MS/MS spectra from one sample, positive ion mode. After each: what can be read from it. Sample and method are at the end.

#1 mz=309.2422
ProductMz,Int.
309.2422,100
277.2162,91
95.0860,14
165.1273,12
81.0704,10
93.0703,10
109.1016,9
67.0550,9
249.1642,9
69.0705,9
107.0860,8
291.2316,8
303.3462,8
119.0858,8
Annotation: The ion is C19H33O3+. Estimated probability 1.00. Retention 12.8 min.
Fragment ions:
  67.0550: C5H7+
  69.0705: C5H9+
  81.0704: C6H9+
  93.0703: C7H9+
  95.0860: C7H11+
  107.0860: C8H11+
  109.1016: C8H13+
  119.0858: C9H11+ loss of C10H22O3
  165.1273: C11H17O+ loss of C8H16O2
  277.2162: C18H29O2+ loss of CH4O
  291.2316: C19H31O2+ loss of H2O
  309.2422: C19H33O3+ precursor

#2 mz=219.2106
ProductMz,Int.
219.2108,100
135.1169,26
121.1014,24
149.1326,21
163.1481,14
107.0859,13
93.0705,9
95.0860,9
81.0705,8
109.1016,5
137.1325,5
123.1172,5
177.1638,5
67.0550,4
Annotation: The ion is C16H27+. Estimated probability 1.00. Retention 12.9 min.
Fragment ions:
  67.0550: C5H7+ loss of C11H20
  81.0705: C6H9+ loss of C10H18
  93.0705: C7H9+ loss of C9H18
  95.0860: C7H11+ loss of C9H16
  107.0859: C8H11+ loss of C8H16
  109.1016: C8H13+ loss of C8H14
  121.1014: C9H13+ loss of C7H14
  123.1172: C9H15+ loss of C7H12
  135.1169: C10H15+ loss of C6H12
  137.1325: C10H17+ loss of C6H10
  149.1326: C11H17+ loss of C5H10
  163.1481: C12H19+ loss of C4H8
  177.1638: C13H21+ loss of C3H6
  219.2108: C16H27+ precursor

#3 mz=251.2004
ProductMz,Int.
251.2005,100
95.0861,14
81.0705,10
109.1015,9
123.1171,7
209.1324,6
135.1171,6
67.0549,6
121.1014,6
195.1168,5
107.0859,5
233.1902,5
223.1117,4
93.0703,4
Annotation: The ion is C16H27O2+. Class: Fatty Acyls. Estimated probability 1.00. Retention 12.9 min.
Fragment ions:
  67.0549: C5H7+ loss of C11H20O2
  81.0705: C6H9+ loss of C10H18O2
  93.0703: C7H9+ loss of C9H18O2
  95.0861: C7H11+ loss of C9H16O2
  107.0859: C8H11+ loss of C8H16O2
  109.1015: C8H13+ loss of C8H14O2
  121.1014: C9H13+ loss of C7H14O2
  123.1171: C9H15+ loss of C7H12O2
  135.1171: C10H15+ loss of C6H12O2
  233.1902: C16H25O+ loss of H2O
  251.2005: C16H27O2+ precursor

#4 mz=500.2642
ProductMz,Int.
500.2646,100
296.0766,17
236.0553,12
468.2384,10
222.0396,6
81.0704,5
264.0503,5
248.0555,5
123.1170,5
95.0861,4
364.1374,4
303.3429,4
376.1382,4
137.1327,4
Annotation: Ion C28H38NO7+, likely [M+H]+ of C28H37NO7; structure open. Estimated probability 0.93. Retention 12.9 min.
Fragment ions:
  81.0704: C6H9+
  95.0861: C7H11+
  123.1170: C9H15+
  137.1327: C10H17+
  222.0396: C10H8NO5+
  236.0553: C11H10NO5+
  248.0555: C12H10NO5+
  264.0503: C12H10NO6+
  296.0766: C13H14NO7+
  468.2384: C27H34NO6+ loss of CH4O
  500.2646: C28H38NO7+ precursor

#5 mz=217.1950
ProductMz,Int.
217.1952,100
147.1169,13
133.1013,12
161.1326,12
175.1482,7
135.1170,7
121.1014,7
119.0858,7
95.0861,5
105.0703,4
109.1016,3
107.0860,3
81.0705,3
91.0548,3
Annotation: The ion is C16H25+. Estimated probability 1.00. Retention 12.9 min.
Fragment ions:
  81.0705: C6H9+ loss of C10H16
  91.0548: C7H7+ loss of C9H18
  95.0861: C7H11+ loss of C9H14
  105.0703: C8H9+ loss of C8H16
  107.0860: C8H11+ loss of C8H14
  109.1016: C8H13+ loss of C8H12
  119.0858: C9H11+ loss of C7H14
  121.1014: C9H13+ loss of C7H12
  133.1013: C10H13+ loss of C6H12
  135.1170: C10H15+ loss of C6H10
  147.1169: C11H15+ loss of C5H10
  161.1326: C12H17+ loss of C4H8
  175.1482: C13H19+ loss of C3H6
  217.1952: C16H25+ precursor

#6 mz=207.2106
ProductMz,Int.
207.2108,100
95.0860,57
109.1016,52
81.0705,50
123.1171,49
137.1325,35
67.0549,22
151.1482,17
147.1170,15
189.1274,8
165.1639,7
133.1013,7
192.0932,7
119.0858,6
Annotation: The ion is C15H27+. Estimated probability 1.00. Retention 12.9 min.
Fragment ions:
  67.0549: C5H7+ loss of C10H20
  81.0705: C6H9+ loss of C9H18
  95.0860: C7H11+ loss of C8H16
  109.1016: C8H13+ loss of C7H14
  123.1171: C9H15+ loss of C6H12
  137.1325: C10H17+ loss of C5H10
  151.1482: C11H19+ loss of C4H8
  165.1639: C12H21+ loss of C3H6
  207.2108: C15H27+ precursor

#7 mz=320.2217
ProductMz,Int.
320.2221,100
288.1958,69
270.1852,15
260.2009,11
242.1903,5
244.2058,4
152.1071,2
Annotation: Ion C19H30NO3+, likely [M+H]+ of C19H29NO3; structure open. Estimated probability 0.87. Retention 13.0 min.
Fragment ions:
  242.1903: C17H24N+ loss of C2H6O3
  244.2058: C17H26N+ loss of C2H4O3
  260.2009: C17H26NO+ loss of C2H4O2
  270.1852: C18H24NO+ loss of CH6O2
  288.1958: C18H26NO2+ loss of CH4O
  320.2221: C19H30NO3+ precursor

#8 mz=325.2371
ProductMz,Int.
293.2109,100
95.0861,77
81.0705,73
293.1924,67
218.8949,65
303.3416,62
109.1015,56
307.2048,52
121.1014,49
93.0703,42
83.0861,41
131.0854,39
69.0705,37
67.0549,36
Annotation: The ion is C19H33O4+. Estimated probability 0.95. Retention 13.0 min.
Fragment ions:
  67.0549: C5H7+
  69.0705: C5H9+
  81.0705: C6H9+
  83.0861: C6H11+
  93.0703: C7H9+
  95.0861: C7H11+
  109.1015: C8H13+
  121.1014: C9H13+
  131.0854: C10H11+ loss of C9H22O4
  293.2109: C18H29O3+ loss of CH4O

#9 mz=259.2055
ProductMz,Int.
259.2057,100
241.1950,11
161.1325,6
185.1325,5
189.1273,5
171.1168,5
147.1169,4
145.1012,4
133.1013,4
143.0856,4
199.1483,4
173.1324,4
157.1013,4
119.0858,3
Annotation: The ion is C18H27O+. Estimated probability 1.00. Retention 13.0 min.
Fragment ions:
  119.0858: C9H11+ loss of C9H16O
  133.1013: C10H13+ loss of C8H14O
  143.0856: C11H11+ loss of C7H16O
  145.1012: C11H13+ loss of C7H14O
  147.1169: C11H15+ loss of C7H12O
  157.1013: C12H13+ loss of C6H14O
  161.1325: C12H17+ loss of C6H10O
  171.1168: C13H15+ loss of C5H12O
  173.1324: C13H17+ loss of C5H10O
  185.1325: C14H17+ loss of C4H10O
  189.1273: C13H17O+ loss of C5H10
  199.1483: C15H19+ loss of C3H8O
  241.1950: C18H25+ loss of H2O
  259.2057: C18H27O+ precursor

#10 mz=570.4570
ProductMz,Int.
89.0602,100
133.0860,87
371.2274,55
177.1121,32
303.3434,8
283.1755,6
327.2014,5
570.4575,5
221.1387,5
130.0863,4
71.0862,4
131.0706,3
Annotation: Ion C29H64NO9+, likely [M+NH4]+ of C29H60O9; structure open. Class: Organooxygen compounds. Estimated probability 0.94. Retention 13.0 min.
Ranked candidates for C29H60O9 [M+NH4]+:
  CCCCCCCCCCCC(C)OCCOCCOCCOCCOCCOCCOCCOCCO: 0.26
  CCCCCCCCCCCCCOCCOCCOCCOCCOCCOCCOCCOCCO: 0.14
  CCCCCCCCCCC(CC)OCCOCCOCCOCCOCCOCCOCCOCCO (in silico): 0.04
  CCCCCCC(CCCCCC)OCCOCCOCCOCCOCCOCCOCCOCCO (in silico): 0.03
  other: 0.53
Fragment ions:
  89.0602: C4H9O2+
  133.0860: C6H13O3+
  177.1121: C8H17O4+
  221.1387: C10H21O5+
  283.1755: C12H27O7+
  327.2014: C14H31O8+
  371.2274: C16H35O9+ loss of C13H29N
  570.4575: C29H64NO9+ precursor

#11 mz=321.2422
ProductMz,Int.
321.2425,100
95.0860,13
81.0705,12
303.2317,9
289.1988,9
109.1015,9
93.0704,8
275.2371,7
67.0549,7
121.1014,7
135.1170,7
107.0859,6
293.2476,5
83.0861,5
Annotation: The ion is C20H33O3+. Estimated probability 0.99. Retention 13.0 min.
Fragment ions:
  67.0549: C5H7+
  81.0705: C6H9+
  83.0861: C6H11+
  93.0704: C7H9+
  95.0860: C7H11+
  107.0859: C8H11+
  109.1015: C8H13+
  121.1014: C9H13+
  135.1170: C10H15+ loss of C10H18O3
  275.2371: C19H31O+ loss of CH2O2
  293.2476: C19H33O2+ loss of CO
  303.2317: C20H31O2+ loss of H2O
  321.2425: C20H33O3+ precursor

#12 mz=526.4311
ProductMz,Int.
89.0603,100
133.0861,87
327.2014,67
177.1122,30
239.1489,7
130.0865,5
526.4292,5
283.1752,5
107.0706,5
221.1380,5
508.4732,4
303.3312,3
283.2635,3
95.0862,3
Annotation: Ion C27H60NO8+, likely [M+NH4]+ of C27H56O8; structure open. Class: Organooxygen compounds. Estimated probability 0.98. Retention 13.0 min.
Ranked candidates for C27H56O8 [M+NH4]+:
  CCCCCCCCCCCCCOCCOCCOCCOCCOCCOCCOCCO: 0.19
  CCCCCCCCCCCC(C)OCCOCCOCCOCCOCCOCCOCCO (in silico): 0.10
  other: 0.71
Fragment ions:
  107.0706: C4H11O3+
  239.1489: C10H23O6+
  283.1752: C12H27O7+
  327.2014: C14H31O8+ loss of C13H29N
  526.4292: C27H60NO8+ precursor

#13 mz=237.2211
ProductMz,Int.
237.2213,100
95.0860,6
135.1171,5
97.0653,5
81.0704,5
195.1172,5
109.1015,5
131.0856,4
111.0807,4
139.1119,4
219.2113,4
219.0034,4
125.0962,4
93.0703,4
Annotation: The ion is C16H29O+. Estimated probability 1.00. Retention 13.0 min.
Fragment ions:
  81.0704: C6H9+ loss of C10H20O
  93.0703: C7H9+ loss of C9H20O
  95.0860: C7H11+ loss of C9H18O
  97.0653: C6H9O+ loss of C10H20
  109.1015: C8H13+ loss of C8H16O
  111.0807: C7H11O+ loss of C9H18
  125.0962: C8H13O+ loss of C8H16
  135.1171: C10H15+ loss of C6H14O
  139.1119: C9H15O+ loss of C7H14
  219.2113: C16H27+ loss of H2O
  237.2213: C16H29O+ precursor

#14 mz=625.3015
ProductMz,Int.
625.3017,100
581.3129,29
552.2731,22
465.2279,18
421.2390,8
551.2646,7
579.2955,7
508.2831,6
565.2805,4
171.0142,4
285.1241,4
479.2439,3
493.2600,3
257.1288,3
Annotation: Ion C36H41N4O6+, likely [M+H]+ of C36H40N4O6; structure open. Class: Tetrapyrroles and derivatives. Estimated probability 0.94. Retention 13.1 min.
Ranked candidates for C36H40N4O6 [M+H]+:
  C=Cc1c(C)c2cc3nc(c(CC(=O)OC)c4nc(cc5[nH]c(cc1[nH]2)c(C)c5CC)C(C)=C4C(=O)O)C(CCC(=O)OC)C3C: 0.22
  other: 0.78
Fragment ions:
  257.1288: C15H17N2O2+
  285.1241: C16H17N2O3+
  551.2646: C33H35N4O4+ loss of C3H6O2
  552.2731: C33H36N4O4+•
  565.2805: C34H37N4O4+ loss of C2H4O2
  579.2955: C35H39N4O4+ loss of CH2O2
  581.3129: C35H41N4O4+ loss of CO2
  625.3017: C36H41N4O6+ precursor

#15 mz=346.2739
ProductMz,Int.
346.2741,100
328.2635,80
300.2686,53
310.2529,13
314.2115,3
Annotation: The ion is C22H36NO2+. Estimated probability 1.00. Retention 13.1 min.
Fragment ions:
  300.2686: C21H34N+ loss of CH2O2
  310.2529: C22H32N+ loss of 2 H2O
  328.2635: C22H34NO+ loss of H2O
  346.2741: C22H36NO2+ precursor

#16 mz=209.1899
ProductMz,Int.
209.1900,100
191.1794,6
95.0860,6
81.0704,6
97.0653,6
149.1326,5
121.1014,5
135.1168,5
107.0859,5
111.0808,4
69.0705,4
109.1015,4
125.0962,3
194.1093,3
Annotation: The ion is C14H25O+. Class: Fatty Acyls. Estimated probability 1.00. Retention 13.1 min.
Fragment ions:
  69.0705: C5H9+ loss of C9H16O
  81.0704: C6H9+ loss of C8H16O
  95.0860: C7H11+ loss of C7H14O
  97.0653: C6H9O+ loss of C8H16
  107.0859: C8H11+ loss of C6H14O
  109.1015: C8H13+ loss of C6H12O
  111.0808: C7H11O+ loss of C7H14
  121.1014: C9H13+ loss of C5H12O
  125.0962: C8H13O+ loss of C6H12
  135.1168: C10H15+ loss of C4H10O
  149.1326: C11H17+ loss of C3H8O
  191.1794: C14H23+ loss of H2O
  209.1900: C14H25O+ precursor

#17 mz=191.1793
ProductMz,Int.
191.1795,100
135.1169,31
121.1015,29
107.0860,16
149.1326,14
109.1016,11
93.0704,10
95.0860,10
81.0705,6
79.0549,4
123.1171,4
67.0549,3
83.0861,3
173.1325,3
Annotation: The ion is C14H23+. Estimated probability 1.00. Retention 13.1 min.
Fragment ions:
  67.0549: C5H7+ loss of C9H16
  79.0549: C6H7+ loss of C8H16
  81.0705: C6H9+ loss of C8H14
  83.0861: C6H11+ loss of C8H12
  93.0704: C7H9+ loss of C7H14
  95.0860: C7H11+ loss of C7H12
  107.0860: C8H11+ loss of C6H12
  109.1016: C8H13+ loss of C6H10
  121.1015: C9H13+ loss of C5H10
  123.1171: C9H15+ loss of C5H8
  135.1169: C10H15+ loss of C4H8
  149.1326: C11H17+ loss of C3H6
  191.1795: C14H23+ precursor

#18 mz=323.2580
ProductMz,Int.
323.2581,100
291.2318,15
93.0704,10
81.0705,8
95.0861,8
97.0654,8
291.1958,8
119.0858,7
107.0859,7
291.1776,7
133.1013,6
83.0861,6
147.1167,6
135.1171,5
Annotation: The ion is C20H35O3+. Estimated probability 0.99. Retention 13.1 min.
Fragment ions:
  81.0705: C6H9+
  83.0861: C6H11+
  93.0704: C7H9+
  95.0861: C7H11+
  97.0654: C6H9O+
  107.0859: C8H11+
  119.0858: C9H11+
  133.1013: C10H13+ loss of C10H22O3
  135.1171: C10H15+ loss of C10H20O3
  147.1167: C11H15+ loss of C9H20O3
  291.2318: C19H31O2+ loss of CH4O
  323.2581: C20H35O3+ precursor

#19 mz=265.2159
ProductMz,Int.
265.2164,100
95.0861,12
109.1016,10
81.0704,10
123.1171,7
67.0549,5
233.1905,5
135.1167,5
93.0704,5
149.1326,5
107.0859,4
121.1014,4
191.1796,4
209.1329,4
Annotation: The ion is C17H29O2+. Estimated probability 1.00. Retention 13.2 min.
Fragment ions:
  67.0549: C5H7+ loss of C12H22O2
  81.0704: C6H9+ loss of C11H20O2
  93.0704: C7H9+ loss of C10H20O2
  95.0861: C7H11+ loss of C10H18O2
  107.0859: C8H11+ loss of C9H18O2
  109.1016: C8H13+ loss of C9H16O2
  121.1014: C9H13+ loss of C8H16O2
  123.1171: C9H15+ loss of C8H14O2
  135.1167: C10H15+ loss of C7H14O2
  149.1326: C11H17+ loss of C6H12O2
  191.1796: C14H23+ loss of C3H6O2
  233.1905: C16H25O+ loss of CH4O
  265.2164: C17H29O2+ precursor

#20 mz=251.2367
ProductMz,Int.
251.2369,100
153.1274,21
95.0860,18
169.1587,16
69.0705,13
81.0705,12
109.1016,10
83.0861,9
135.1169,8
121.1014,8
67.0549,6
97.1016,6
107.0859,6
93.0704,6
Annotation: Ion C17H31O+, likely [M+H]+ of C17H30O; structure open. Class: Organooxygen compounds. Estimated probability 0.83. Retention 13.2 min.
Ranked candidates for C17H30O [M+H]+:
  CCCCCCCCC(=O)C=CC1CCCCC1 (in silico): 0.11
  other: 0.89
Fragment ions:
  67.0549: C5H7+ loss of C12H24O
  69.0705: C5H9+ loss of C12H22O
  81.0705: C6H9+ loss of C11H22O
  83.0861: C6H11+ loss of C11H20O
  93.0704: C7H9+ loss of C10H22O
  95.0860: C7H11+ loss of C10H20O
  97.1016: C7H13+ loss of C10H18O
  107.0859: C8H11+ loss of C9H20O
  109.1016: C8H13+ loss of C9H18O
  121.1014: C9H13+ loss of C8H18O
  135.1169: C10H15+ loss of C7H16O
  153.1274: C10H17O+ loss of C7H14
  169.1587: C11H21O+ loss of C6H10
  251.2369: C17H31O+ precursor

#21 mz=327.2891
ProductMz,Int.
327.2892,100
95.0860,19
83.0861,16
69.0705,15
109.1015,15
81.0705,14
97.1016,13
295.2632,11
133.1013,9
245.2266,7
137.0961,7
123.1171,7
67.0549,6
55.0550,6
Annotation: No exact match. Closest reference: FA 18:2 ethyl ester ([M+H]+ 309.2788), shifted by +18.0106 (+H2O). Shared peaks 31, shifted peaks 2. Ion formula C20H39O3+. Probably water added: a hydrated form, or a less dehydrated ion of the same compound; the site is not known. The formula is firmer than the structure. Retention 13.2 min.
Fragment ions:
  81.0705: C6H9+
  83.0861: C6H11+
  95.0860: C7H11+
  97.1016: C7H13+
  109.1015: C8H13+
  123.1171: C9H15+
  133.1013: C10H13+ loss of C10H26O3
  137.0961: C9H13O+ loss of C11H26O2
  245.2266: C18H29+ loss of C2H10O3
  327.2892: C20H39O3+ precursor

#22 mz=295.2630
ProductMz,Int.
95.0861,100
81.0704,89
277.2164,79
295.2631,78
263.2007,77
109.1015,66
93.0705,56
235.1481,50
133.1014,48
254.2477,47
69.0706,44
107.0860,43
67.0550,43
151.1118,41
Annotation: The ion is C19H35O2+. Class: Fatty Acyls. Estimated probability 1.00. Retention 13.2 min.
Fragment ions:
  67.0550: C5H7+
  69.0706: C5H9+
  81.0704: C6H9+
  93.0705: C7H9+
  95.0861: C7H11+
  107.0860: C8H11+ loss of C11H24O2
  109.1015: C8H13+ loss of C11H22O2
  133.1014: C10H13+ loss of C9H22O2
  151.1118: C10H15O+ loss of C9H20O
  295.2631: C19H35O2+ precursor

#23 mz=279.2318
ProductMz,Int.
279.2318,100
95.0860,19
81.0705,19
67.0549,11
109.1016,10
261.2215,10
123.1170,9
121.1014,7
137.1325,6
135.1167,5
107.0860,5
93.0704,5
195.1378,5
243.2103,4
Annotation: The ion is C18H31O2+. Class: Fatty Acyls. Estimated probability 1.00. Retention 13.2 min.
Fragment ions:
  67.0549: C5H7+
  81.0705: C6H9+ loss of C12H22O2
  93.0704: C7H9+ loss of C11H22O2
  95.0860: C7H11+ loss of C11H20O2
  107.0860: C8H11+ loss of C10H20O2
  109.1016: C8H13+ loss of C10H18O2
  121.1014: C9H13+ loss of C9H18O2
  123.1170: C9H15+ loss of C9H16O2
  135.1167: C10H15+ loss of C8H16O2
  137.1325: C10H17+ loss of C8H14O2
  195.1378: C12H19O2+ loss of C6H12
  243.2103: C18H27+ loss of 2 H2O
  261.2215: C18H29O+ loss of H2O
  279.2318: C18H31O2+ precursor

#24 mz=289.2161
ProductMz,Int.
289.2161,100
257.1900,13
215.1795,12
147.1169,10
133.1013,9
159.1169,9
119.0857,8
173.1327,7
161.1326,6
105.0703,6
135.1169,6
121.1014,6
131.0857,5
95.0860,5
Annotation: The ion is C19H29O2+. Estimated probability 1.00. Retention 13.2 min.
Fragment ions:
  95.0860: C7H11+ loss of C12H18O2
  105.0703: C8H9+ loss of C11H20O2
  119.0857: C9H11+ loss of C10H18O2
  121.1014: C9H13+ loss of C10H16O2
  131.0857: C10H11+ loss of C9H18O2
  133.1013: C10H13+ loss of C9H16O2
  135.1169: C10H15+ loss of C9H14O2
  147.1169: C11H15+ loss of C8H14O2
  159.1169: C12H15+ loss of C7H14O2
  161.1326: C12H17+ loss of C7H12O2
  173.1327: C13H17+ loss of C6H12O2
  215.1795: C16H23+ loss of C3H6O2
  257.1900: C18H25O+ loss of CH4O
  289.2161: C19H29O2+ precursor

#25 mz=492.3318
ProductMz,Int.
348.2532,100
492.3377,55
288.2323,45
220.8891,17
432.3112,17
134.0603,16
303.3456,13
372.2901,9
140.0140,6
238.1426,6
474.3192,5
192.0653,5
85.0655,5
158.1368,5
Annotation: Unassigned. Retention 13.3 min.

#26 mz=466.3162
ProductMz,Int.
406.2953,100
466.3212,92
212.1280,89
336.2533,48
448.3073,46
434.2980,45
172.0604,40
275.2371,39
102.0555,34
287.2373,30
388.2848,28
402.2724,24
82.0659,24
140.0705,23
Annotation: No annotation. Retention 13.3 min.

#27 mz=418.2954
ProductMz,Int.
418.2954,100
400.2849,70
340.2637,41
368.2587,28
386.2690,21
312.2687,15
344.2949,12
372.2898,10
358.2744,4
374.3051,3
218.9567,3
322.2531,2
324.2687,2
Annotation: The ion is C25H40NO4+. Estimated probability 1.00. Retention 13.4 min.
Fragment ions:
  312.2687: C22H34N+ loss of C3H6O4
  340.2637: C23H34NO+ loss of C2H6O3
  344.2949: C23H38NO+ loss of C2H2O3
  358.2744: C23H36NO2+ loss of C2H4O2
  368.2587: C24H34NO2+ loss of CH6O2
  372.2898: C24H38NO2+ loss of CH2O2
  374.3051: C24H40NO2+ loss of CO2
  386.2690: C24H36NO3+ loss of CH4O
  400.2849: C25H38NO3+ loss of H2O
  418.2954: C25H40NO4+ precursor

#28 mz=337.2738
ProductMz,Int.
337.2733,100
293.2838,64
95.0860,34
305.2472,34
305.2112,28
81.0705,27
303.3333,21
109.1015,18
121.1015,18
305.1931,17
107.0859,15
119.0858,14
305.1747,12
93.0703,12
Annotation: The ion is C21H37O3+. Estimated probability 1.00. Retention 13.4 min.
Ranked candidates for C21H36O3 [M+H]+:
  Pregnanetriol, CC(O)C1(O)CCC2C3CCC4CC(O)CCC4(C)C3CCC21C: 0.45
  C=C1CCC2C(C)(C(=O)OC)CCCC2(C)C1CCC(C)CCO: 0.09
  methyl 11-methoxynonadeca-12,14,17-trienoate, CC=CCC=CC=CC(CCCCCCCCCC(=O)OC)OC: 0.05
  other: 0.41
Fragment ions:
  81.0705: C6H9+
  93.0703: C7H9+
  95.0860: C7H11+
  107.0859: C8H11+
  109.1015: C8H13+
  119.0858: C9H11+
  121.1015: C9H13+
  293.2838: C20H37O+ loss of CO2
  305.2472: C20H33O2+ loss of CH4O
  337.2733: C21H37O3+ precursor

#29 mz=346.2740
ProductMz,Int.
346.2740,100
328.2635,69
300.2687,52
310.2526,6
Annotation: The ion is C22H36NO2+. Estimated probability 1.00. Retention 13.5 min.
Fragment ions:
  300.2687: C21H34N+ loss of CH2O2
  310.2526: C22H32N+ loss of 2 H2O
  328.2635: C22H34NO+ loss of H2O
  346.2740: C22H36NO2+ precursor

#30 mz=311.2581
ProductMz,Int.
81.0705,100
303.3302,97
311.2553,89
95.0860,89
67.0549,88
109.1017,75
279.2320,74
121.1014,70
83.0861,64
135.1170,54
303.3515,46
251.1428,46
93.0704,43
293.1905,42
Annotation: The ion is C19H35O3+. Estimated probability 1.00. Retention 13.5 min.
Ranked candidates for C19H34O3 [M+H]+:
  S-Methoprene, COC(C)(C)CCCC(C)CC=CC(C)=CC(=O)OC(C)C: 0.12
  other: 0.88
Fragment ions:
  67.0549: C5H7+
  81.0705: C6H9+
  83.0861: C6H11+
  93.0704: C7H9+
  95.0860: C7H11+
  109.1017: C8H13+
  121.1014: C9H13+ loss of C10H22O3
  135.1170: C10H15+ loss of C9H20O3
  279.2320: C18H31O2+ loss of CH4O
  311.2553: C19H35O3+ precursor

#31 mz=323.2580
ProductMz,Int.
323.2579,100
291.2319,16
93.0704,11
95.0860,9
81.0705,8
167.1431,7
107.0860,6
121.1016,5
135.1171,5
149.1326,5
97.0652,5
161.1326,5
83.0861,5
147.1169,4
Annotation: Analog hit: FA 18:4 ethyl ester | [M+H]+ | delta +18.0106 | +H2O. (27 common, 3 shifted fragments) Ion formula C20H35O3+. The formula is firmer than the structure. Retention 13.6 min.
Fragment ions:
  81.0705: C6H9+
  83.0861: C6H11+
  93.0704: C7H9+
  95.0860: C7H11+
  97.0652: C6H9O+
  107.0860: C8H11+
  121.1016: C9H13+
  135.1171: C10H15+ loss of C10H20O3
  147.1169: C11H15+ loss of C9H20O3
  149.1326: C11H17+ loss of C9H18O3
  161.1326: C12H17+ loss of C8H18O3
  167.1431: C11H19O+ loss of C9H16O2
  323.2579: C20H35O3+ precursor

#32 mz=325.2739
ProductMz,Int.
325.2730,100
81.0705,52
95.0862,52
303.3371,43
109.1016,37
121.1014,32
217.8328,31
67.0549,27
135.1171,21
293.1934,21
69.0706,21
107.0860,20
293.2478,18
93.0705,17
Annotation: The ion is C20H37O3+. Estimated probability 0.99. Retention 13.7 min.
Fragment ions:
  67.0549: C5H7+
  69.0706: C5H9+
  81.0705: C6H9+
  93.0705: C7H9+
  95.0862: C7H11+
  107.0860: C8H11+
  109.1016: C8H13+
  121.1014: C9H13+
  135.1171: C10H15+ loss of C10H22O3
  293.2478: C19H33O2+ loss of CH4O
  325.2730: C20H37O3+ precursor

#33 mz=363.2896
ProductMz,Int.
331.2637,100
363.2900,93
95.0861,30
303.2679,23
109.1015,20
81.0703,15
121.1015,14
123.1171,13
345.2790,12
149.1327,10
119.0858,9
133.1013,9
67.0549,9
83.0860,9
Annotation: The ion is C23H39O3+. Estimated probability 1.00. Retention 13.7 min.
Fragment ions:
  67.0549: C5H7+
  81.0703: C6H9+
  83.0860: C6H11+
  95.0861: C7H11+
  109.1015: C8H13+
  119.0858: C9H11+
  121.1015: C9H13+
  123.1171: C9H15+
  133.1013: C10H13+
  149.1327: C11H17+
  303.2679: C21H35O+ loss of C2H4O2
  331.2637: C22H35O2+ loss of CH4O
  345.2790: C23H37O2+ loss of H2O
  363.2900: C23H39O3+ precursor

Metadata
Listed for the study as a whole: Synechococcus, environmental samples
Mass spectrometer: Orbitrap QExactive HF
Preparation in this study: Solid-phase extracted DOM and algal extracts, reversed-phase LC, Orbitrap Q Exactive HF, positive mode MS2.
Sample: material: mixture of algal extract and marine DOM
Project: DOM Interlab-LCMS 2021 - lab15
Tags: DOM, Interlab Study
